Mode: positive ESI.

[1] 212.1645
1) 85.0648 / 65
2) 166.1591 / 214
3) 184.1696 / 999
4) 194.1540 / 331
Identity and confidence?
The ion is C12H22NO2+. Retention time: 3535 s.
Peak formulas, by exact mass: 194.1540: C12H20NO+ (loss of H2O); 184.1696: C11H22NO+ (loss of CO); 166.1591: C11H20N+ (loss of CH2O2); 85.0648: C5H9O+

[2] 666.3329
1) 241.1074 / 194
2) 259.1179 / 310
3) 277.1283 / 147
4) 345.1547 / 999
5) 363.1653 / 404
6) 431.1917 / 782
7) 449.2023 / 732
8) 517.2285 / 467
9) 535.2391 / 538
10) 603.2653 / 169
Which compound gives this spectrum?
Likely formula C30H48O15 ([M+NH4]+, ion C30H52NO15+). Likely class: Carboxylic acids and derivatives. Retention time: 3666 s.
Ranked candidates for C30H48O15 [M+NH4]+: 0.17 CCOC(=O)CC(C)OC(=O)CC(C)OC(=O)CC(C)OC(=O)CC(C)OC(=O)CC(C)OC(=O)CC(C)OC(=O)CC(C)O (in silico); 0.83 not listed
Peak formulas, by exact mass: 603.2653: C28H43O14+ (loss of C2H9NO); 535.2391: C24H39O13+; 517.2285: C24H37O12+; 449.2023: C20H33O11+; 431.1917: C20H31O10+; 363.1653: C16H27O9+; 345.1547: C16H25O8+; 277.1283: C12H21O7+; 259.1179: C12H19O6+; 241.1074: C12H17O5+

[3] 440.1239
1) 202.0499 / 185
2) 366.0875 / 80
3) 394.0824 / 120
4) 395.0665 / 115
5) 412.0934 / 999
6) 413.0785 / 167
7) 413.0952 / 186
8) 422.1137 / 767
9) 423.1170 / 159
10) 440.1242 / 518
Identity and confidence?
Likely formula C25H17N3O5 ([M+H]+, ion C25H18N3O5+). Retention time: 3761 s.
Peak formulas, by exact mass: 440.1242: C25H18N3O5+ precursor; 422.1137: C25H16N3O4+ (loss of H2O); 412.0934: C23H14N3O5+ (loss of C2H4); 394.0824: C23H12N3O4+ (loss of C2H6O); 366.0875: C22H12N3O3+ (loss of C3H6O2); 202.0499: C11H8NO3+

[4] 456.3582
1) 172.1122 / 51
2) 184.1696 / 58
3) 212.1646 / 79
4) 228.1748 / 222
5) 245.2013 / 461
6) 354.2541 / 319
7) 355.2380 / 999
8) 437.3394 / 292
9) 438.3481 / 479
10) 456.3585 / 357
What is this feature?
Best ion formula, uncertain: C28H46N3O2+. Retention time: 3223 s.
Peak formulas, by exact mass: 456.3585: C28H46N3O2+ precursor; 438.3481: C28H44N3O+ (loss of H2O); 437.3394: C28H43N3O+•; 355.2380: C22H31N2O2+; 354.2541: C22H32N3O+; 245.2013: C16H25N2+; 228.1748: C16H22N+; 212.1646: C12H22NO2+; 184.1696: C11H22NO+; 172.1122: C12H14N+

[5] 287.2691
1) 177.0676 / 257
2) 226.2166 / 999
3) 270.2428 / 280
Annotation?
Likely formula C16H34N2O2 ([M+H]+, ion C16H35N2O2+). Retention time: 3530 s.
Ranked candidates for C16H34N2O2 [M+H]+: 0.05 N-(2-aminoethyl)-N-(2-hydroxyethyl)dodecanamide, CCCCCCCCCCCC(=O)N(CCN)CCO; 0.05 N-[2-(2-hydroxyethylamino)ethyl]dodecanamide, CCCCCCCCCCCC(=O)NCCNCCO; 0.90 not listed
Peak formulas, by exact mass: 270.2428: C16H32NO2+ (loss of NH3); 226.2166: C14H28NO+ (loss of C2H7NO)

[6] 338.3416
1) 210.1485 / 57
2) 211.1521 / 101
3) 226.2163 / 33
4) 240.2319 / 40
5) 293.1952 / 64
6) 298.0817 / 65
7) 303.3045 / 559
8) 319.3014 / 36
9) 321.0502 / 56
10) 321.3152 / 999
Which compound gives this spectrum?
The ion is C22H44NO+. Retention time: 3922 s.
Peak formulas, by exact mass: 321.3152: C22H41O+ (loss of NH3); 303.3045: C22H39+ (loss of H2O + NH3); 240.2319: C15H30NO+ (loss of C7H14)

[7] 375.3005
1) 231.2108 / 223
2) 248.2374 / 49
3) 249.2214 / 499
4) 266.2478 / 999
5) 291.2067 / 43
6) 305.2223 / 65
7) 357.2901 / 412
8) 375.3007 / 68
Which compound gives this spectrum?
The ion is C23H39N2O2+. Retention time: 3633 s.
Peak formulas, by exact mass: 375.3007: C23H39N2O2+ precursor; 357.2901: C23H37N2O+ (loss of H2O); 305.2223: C18H29N2O2+ (loss of C5H10); 291.2067: C17H27N2O2+ (loss of C6H12); 266.2478: C17H32NO+; 249.2214: C17H29O+; 248.2374: C17H30N+; 231.2108: C17H27+

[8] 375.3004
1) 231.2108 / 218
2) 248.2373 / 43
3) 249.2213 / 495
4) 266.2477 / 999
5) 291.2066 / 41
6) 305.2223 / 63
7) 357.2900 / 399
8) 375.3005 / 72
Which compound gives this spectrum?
The ion is C23H39N2O2+. Retention time: 3572 s.
Peak formulas, by exact mass: 375.3005: C23H39N2O2+ precursor; 357.2900: C23H37N2O+ (loss of H2O); 305.2223: C18H29N2O2+ (loss of C5H10); 291.2066: C17H27N2O2+ (loss of C6H12); 266.2477: C17H32NO+; 249.2213: C17H29O+; 248.2373: C17H30N+; 231.2108: C17H27+

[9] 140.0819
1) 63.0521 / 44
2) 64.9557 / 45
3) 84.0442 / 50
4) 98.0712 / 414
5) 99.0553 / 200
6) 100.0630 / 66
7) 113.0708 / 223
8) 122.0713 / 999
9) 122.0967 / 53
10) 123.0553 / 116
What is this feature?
Likely formula C6H9N3O ([M+H]+, ion C6H10N3O+). Likely class: Organonitrogen compounds. Retention time: 4804 s.
Peak formulas, by exact mass: 123.0553: C6H7N2O+ (loss of NH3); 122.0713: C6H8N3+ (loss of H2O); 113.0708: C5H9N2O+ (loss of HCN); 99.0553: C4H7N2O+ (loss of C2H3N); 98.0712: C4H8N3+ (loss of C2H2O); 84.0442: C4H6NO+ (loss of C2H4N2)

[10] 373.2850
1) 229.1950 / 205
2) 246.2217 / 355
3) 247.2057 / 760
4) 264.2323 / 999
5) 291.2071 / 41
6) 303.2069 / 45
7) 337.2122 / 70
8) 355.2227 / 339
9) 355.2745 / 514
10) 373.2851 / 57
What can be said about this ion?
The ion is C23H37N2O2+. Retention time: 3372 s.
Peak formulas, by exact mass: 373.2851: C23H37N2O2+ precursor; 355.2745: C23H35N2O+ (loss of H2O); 303.2069: C18H27N2O2+ (loss of C5H10); 291.2071: C17H27N2O2+ (loss of C6H10); 264.2323: C17H30NO+; 247.2057: C17H27O+; 246.2217: C17H28N+; 229.1950: C17H25+

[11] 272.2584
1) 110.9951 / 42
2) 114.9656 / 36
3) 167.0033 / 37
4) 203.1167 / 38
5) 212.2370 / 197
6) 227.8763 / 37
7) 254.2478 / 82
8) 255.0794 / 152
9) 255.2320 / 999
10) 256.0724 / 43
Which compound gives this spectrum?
The ion is C16H34NO2+. Retention time: 3785 s.
Ranked candidates for C16H33NO2 [M+H]+: 0.17 Myristoyl Ethanolamide, CCCCCCCCCCCCCC(=O)NCCO; 0.83 not listed
Peak formulas, by exact mass: 255.2320: C16H31O2+ (loss of NH3); 254.2478: C16H32NO+ (loss of H2O); 212.2370: C14H30N+ (loss of C2H4O2)

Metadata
Source given for the study: environmental samples
Instrument: LTQ Orbitrap Velos Pro
Treatment: DBNPA biocide
Microcosm type: biotic
Material: stream water
Setting: East Elk stream
Health: hydraulic fracturing unimpacted
Time: day 28
Study: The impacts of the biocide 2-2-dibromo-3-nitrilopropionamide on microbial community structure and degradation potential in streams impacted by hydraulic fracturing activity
